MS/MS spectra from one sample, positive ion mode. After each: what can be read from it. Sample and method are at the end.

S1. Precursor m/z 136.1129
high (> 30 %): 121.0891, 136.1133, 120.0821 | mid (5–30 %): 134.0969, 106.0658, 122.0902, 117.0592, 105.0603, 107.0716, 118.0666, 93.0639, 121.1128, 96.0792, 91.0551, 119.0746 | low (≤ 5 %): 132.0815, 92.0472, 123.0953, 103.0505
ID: The ion is C9H14N+. Likely class: Pyridines and derivatives. Elutes at 11.3 min.

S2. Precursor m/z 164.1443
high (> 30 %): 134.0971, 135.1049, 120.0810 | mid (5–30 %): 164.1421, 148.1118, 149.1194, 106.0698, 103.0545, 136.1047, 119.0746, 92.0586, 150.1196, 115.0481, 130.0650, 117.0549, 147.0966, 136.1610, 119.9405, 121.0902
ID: C11H18N+; most likely C11H17N as [M+H]+. No structure assigned. Likely class: Pyridines and derivatives. Elutes at 12.0 min.

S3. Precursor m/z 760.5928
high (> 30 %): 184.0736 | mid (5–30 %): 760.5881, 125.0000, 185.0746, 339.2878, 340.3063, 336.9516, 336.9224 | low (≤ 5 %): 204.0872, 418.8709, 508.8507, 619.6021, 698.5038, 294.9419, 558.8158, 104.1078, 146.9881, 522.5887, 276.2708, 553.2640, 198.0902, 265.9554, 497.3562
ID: Lipid PC 34:1 (C42H82NO8P, [M+H]+); chains and positions are not fixed. Elutes at 9.4 min.

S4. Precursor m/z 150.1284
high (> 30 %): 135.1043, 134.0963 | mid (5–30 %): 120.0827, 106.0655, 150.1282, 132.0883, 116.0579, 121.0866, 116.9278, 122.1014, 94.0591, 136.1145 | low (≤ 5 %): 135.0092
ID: The ion is C10H16N+. Likely class: Pyridines and derivatives. Elutes at 2.9 min.

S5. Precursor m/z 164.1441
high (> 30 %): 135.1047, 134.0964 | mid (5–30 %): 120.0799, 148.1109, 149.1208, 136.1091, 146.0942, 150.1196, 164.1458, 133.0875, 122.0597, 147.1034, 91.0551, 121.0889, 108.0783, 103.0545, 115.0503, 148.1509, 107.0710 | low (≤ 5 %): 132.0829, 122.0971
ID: C11H18N+; most likely C11H17N as [M+H]+. No structure assigned. Likely class: Pyridines and derivatives. Elutes at 13.1 min.

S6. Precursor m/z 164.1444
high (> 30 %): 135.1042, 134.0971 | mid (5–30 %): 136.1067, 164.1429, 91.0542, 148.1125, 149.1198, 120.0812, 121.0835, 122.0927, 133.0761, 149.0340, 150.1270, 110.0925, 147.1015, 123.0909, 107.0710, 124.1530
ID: C11H18N+; most likely C11H17N as [M+H]+. No structure assigned. Elutes at 10.9 min.

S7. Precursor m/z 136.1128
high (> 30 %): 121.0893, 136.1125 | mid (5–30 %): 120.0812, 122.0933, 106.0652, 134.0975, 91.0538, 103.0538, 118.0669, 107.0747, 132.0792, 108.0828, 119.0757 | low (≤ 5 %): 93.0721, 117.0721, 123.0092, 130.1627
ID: The ion is C9H14N+. Likely class: Pyridines and derivatives. Elutes at 11.8 min.

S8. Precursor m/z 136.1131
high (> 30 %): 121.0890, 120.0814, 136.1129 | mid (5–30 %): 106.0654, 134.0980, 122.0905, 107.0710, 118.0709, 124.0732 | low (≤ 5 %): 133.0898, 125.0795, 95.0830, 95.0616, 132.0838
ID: The ion is C9H14N+. Elutes at 12.9 min.

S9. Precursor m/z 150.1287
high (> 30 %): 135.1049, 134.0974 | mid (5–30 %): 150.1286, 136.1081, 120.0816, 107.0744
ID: The ion is C10H16N+. Likely class: Pyridines and derivatives. Elutes at 5.5 min.

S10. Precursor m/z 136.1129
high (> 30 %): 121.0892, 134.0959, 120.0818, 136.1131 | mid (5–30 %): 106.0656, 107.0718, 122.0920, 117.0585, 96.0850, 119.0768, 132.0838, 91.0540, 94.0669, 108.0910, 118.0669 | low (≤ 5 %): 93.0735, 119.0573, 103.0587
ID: The ion is C9H14N+. Likely class: Pyridines and derivatives. Elutes at 11.8 min.

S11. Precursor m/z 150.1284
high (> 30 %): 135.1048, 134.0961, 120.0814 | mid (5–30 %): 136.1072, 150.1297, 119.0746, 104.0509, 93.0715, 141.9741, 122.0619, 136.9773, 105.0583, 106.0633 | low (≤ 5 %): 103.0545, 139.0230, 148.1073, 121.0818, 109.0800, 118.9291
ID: The ion is C10H16N+. Elutes at 4.4 min.

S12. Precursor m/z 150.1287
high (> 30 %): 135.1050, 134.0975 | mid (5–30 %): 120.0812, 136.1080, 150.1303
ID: The ion is C10H16N+. Likely class: Pyridines and derivatives. Elutes at 13.8 min.

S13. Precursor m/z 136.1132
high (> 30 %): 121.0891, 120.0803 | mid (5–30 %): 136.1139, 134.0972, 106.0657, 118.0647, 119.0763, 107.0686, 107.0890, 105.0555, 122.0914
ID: The ion is C9H14N+. Likely class: Pyridines and derivatives. Elutes at 12.4 min.

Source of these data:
Source: Homo sapiens
MS platform: maXis
Clinical group: cystic fibrosis
Method: maXis qTOF, positive mode
Extract: ethyl acetate then methanol
Material: sputum
Title: 4y longitudinal
Tags: cystic fibrosis, sputum
